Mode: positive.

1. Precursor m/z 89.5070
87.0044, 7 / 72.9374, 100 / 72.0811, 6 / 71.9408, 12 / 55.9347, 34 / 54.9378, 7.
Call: Unassigned. tR 1053 s.

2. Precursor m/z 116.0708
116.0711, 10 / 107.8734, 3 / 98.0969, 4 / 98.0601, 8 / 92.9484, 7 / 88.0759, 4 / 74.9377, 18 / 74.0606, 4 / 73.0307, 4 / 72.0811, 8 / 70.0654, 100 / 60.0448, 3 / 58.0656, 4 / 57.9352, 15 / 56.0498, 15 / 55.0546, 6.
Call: Likely formula C5H9NO2 ([M+H]+, ion C5H10NO2+). tR 1037 s.
Ranked candidates for C5H9NO2 [M+H]+: Proline, O=C(O)C1CCCN1 (0.22); 4-iminopentanoic acid, CC(=N)CCC(=O)O (0.06); not listed (0.72)
Assigned peaks: 55.0546: C4H7+; 56.0498: C3H6N+; 58.0656: C3H8N+; 70.0654: C4H8N+; 72.0811: C4H10N+; 74.0606: C3H8NO+; 88.0759: C4H10NO+; 98.0601: C5H8NO+; 116.0711: C5H10NO2+ precursor

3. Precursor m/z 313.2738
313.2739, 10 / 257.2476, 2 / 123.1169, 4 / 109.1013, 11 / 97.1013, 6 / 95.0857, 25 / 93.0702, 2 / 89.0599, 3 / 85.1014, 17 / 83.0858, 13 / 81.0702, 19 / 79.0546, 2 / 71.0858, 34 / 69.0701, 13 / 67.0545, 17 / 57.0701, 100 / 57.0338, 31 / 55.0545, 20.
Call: Ion formula C19H37O3+; adduct and structure open. tR 1063 s.
Assigned peaks: 55.0545: C4H7+; 57.0338: C3H5O+; 57.0701: C4H9+; 67.0545: C5H7+; 69.0701: C5H9+; 71.0858: C5H11+; 81.0702: C6H9+; 83.0858: C6H11+; 85.1014: C6H13+; 95.0857: C7H11+; 97.1013: C7H13+; 109.1013: C8H13+; 313.2739: C19H37O3+ precursor

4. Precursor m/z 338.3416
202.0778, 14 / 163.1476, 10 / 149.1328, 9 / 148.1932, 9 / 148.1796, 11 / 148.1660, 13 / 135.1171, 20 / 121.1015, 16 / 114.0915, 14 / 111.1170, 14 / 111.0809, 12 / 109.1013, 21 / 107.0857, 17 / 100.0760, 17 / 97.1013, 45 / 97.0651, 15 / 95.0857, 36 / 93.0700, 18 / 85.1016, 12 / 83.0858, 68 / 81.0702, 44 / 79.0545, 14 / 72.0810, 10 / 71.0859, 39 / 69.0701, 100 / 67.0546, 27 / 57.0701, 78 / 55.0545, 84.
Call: Likely formula C22H43NO ([M+H]+, ion C22H44NO+). tR 1136 s.
Assigned peaks: 55.0545: C4H7+; 57.0701: C4H9+; 67.0546: C5H7+; 69.0701: C5H9+; 71.0859: C5H11+; 72.0810: C4H10N+; 79.0545: C6H7+; 81.0702: C6H9+; 83.0858: C6H11+; 85.1016: C6H13+; 93.0700: C7H9+; 95.0857: C7H11+; 97.0651: C6H9O+; 97.1013: C7H13+; 100.0760: C5H10NO+; 107.0857: C8H11+; 109.1013: C8H13+; 111.0809: C7H11O+; 111.1170: C8H15+; 114.0915: C6H12NO+; 121.1015: C9H13+; 135.1171: C10H15+; 149.1328: C11H17+; 163.1476: C12H19+

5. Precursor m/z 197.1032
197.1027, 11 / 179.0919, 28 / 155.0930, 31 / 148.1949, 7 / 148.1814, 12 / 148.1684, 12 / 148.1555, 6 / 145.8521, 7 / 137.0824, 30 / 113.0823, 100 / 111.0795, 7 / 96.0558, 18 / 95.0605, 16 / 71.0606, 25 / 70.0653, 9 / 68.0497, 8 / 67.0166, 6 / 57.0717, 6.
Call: Likely formula C8H12N4O2 ([M+H]+, ion C8H13N4O2+). tR 1118 s.
Assigned peaks: 68.0497: C4H6N+; 70.0653: C4H8N+; 71.0606: C3H7N2+; 95.0605: C5H7N2+; 96.0558: C4H6N3+; 113.0823: C4H9N4+; 137.0824: C6H9N4+; 155.0930: C6H11N4O+; 197.1027: C8H13N4O2+ precursor

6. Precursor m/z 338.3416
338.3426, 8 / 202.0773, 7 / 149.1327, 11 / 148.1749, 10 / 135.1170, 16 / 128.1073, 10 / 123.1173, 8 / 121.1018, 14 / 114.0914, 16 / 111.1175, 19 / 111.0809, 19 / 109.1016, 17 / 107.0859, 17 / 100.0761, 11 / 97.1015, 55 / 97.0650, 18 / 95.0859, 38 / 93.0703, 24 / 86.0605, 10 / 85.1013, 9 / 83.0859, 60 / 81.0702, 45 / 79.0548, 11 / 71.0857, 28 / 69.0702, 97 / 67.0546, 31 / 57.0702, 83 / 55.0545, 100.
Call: Likely formula C22H43NO ([M+H]+, ion C22H44NO+). tR 1050 s.
Assigned peaks: 55.0545: C4H7+; 57.0702: C4H9+; 67.0546: C5H7+; 69.0702: C5H9+; 71.0857: C5H11+; 79.0548: C6H7+; 81.0702: C6H9+; 83.0859: C6H11+; 85.1013: C6H13+; 86.0605: C4H8NO+; 93.0703: C7H9+; 95.0859: C7H11+; 97.0650: C6H9O+; 97.1015: C7H13+; 100.0761: C5H10NO+; 107.0859: C8H11+; 109.1016: C8H13+; 111.0809: C7H11O+; 111.1175: C8H15+; 114.0914: C6H12NO+; 121.1018: C9H13+; 123.1173: C9H15+; 128.1073: C7H14NO+; 135.1170: C10H15+; 149.1327: C11H17+; 338.3426: C22H44NO+ precursor

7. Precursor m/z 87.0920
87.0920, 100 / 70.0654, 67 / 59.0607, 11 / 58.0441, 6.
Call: Ion formula C4H11N2+; adduct and structure open. tR 1025 s.
Ranked candidates for C4H10N2 [M+H]+: 3-iminobutan-2-amine, CC(=N)C(C)N (0.08); 2-methylcyclopropane-1,1-diamine, CC1CC1(N)N (0.03); not listed (0.89)
Assigned peaks: 59.0607: C2H7N2+; 70.0654: C4H8N+; 87.0920: C4H11N2+ precursor

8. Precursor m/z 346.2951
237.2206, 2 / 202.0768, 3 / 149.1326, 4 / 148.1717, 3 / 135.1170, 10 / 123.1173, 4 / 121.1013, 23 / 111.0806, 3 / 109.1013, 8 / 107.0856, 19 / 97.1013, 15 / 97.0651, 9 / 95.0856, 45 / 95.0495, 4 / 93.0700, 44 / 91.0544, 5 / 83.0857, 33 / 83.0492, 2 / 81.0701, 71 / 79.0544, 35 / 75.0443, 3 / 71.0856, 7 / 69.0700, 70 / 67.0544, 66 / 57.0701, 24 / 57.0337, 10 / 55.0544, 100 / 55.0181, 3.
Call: Likely formula C19H36O4 ([M+NH4]+, ion C19H40NO4+). tR 1057 s.
Assigned peaks: 55.0544: C4H7+; 57.0337: C3H5O+; 57.0701: C4H9+; 67.0544: C5H7+; 69.0700: C5H9+; 71.0856: C5H11+; 79.0544: C6H7+; 81.0701: C6H9+; 83.0857: C6H11+; 91.0544: C7H7+; 93.0700: C7H9+; 95.0856: C7H11+; 97.0651: C6H9O+; 97.1013: C7H13+; 107.0856: C8H11+; 109.1013: C8H13+; 121.1013: C9H13+; 135.1170: C10H15+

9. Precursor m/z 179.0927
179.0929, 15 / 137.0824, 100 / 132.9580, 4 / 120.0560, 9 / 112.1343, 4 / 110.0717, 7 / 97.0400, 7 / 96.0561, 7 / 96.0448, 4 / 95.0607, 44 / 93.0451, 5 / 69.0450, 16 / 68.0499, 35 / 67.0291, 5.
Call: Ion formula C8H11N4O+; adduct and structure open. tR 1027 s.
Assigned peaks: 67.0291: C3H3N2+; 68.0499: C4H6N+; 69.0450: C3H5N2+; 93.0451: C5H5N2+; 95.0607: C5H7N2+; 96.0448: C5H6NO+; 96.0561: C4H6N3+; 97.0400: C4H5N2O+; 110.0717: C5H8N3+; 120.0560: C6H6N3+; 137.0824: C6H9N4+; 179.0929: C8H11N4O+ precursor

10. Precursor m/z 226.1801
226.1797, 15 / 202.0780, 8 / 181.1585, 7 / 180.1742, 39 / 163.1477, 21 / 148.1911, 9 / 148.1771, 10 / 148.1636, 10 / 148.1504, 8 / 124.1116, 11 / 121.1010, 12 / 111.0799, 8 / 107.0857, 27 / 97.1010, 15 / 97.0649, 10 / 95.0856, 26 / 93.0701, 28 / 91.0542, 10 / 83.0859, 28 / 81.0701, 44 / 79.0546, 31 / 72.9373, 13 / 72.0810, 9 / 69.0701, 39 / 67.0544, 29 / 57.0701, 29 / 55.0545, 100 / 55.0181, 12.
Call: Ion formula C13H24NO2+; adduct and structure open. tR 1098 s.
Assigned peaks: 55.0181: C3H3O+; 55.0545: C4H7+; 57.0701: C4H9+; 67.0544: C5H7+; 69.0701: C5H9+; 72.0810: C4H10N+; 79.0546: C6H7+; 81.0701: C6H9+; 83.0859: C6H11+; 91.0542: C7H7+; 93.0701: C7H9+; 95.0856: C7H11+; 97.0649: C6H9O+; 97.1010: C7H13+; 107.0857: C8H11+; 111.0799: C7H11O+; 121.1010: C9H13+; 124.1116: C8H14N+; 163.1477: C12H19+; 180.1742: C12H22N+; 181.1585: C12H21O+; 226.1797: C13H24NO2+ precursor

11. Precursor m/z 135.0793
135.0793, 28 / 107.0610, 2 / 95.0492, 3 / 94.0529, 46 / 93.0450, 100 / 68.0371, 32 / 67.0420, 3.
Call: No confident match or formula. tR 1020 s.

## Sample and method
Mass spectrometer: Orbitrap Fusion Lumos
Study design: Aryl hydrocarbon receptor modulators were sought in white button mushrooms.
Preparation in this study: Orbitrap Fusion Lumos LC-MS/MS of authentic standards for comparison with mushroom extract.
Run type: standard
Material: 2-mercaptobenzothiazole
Project: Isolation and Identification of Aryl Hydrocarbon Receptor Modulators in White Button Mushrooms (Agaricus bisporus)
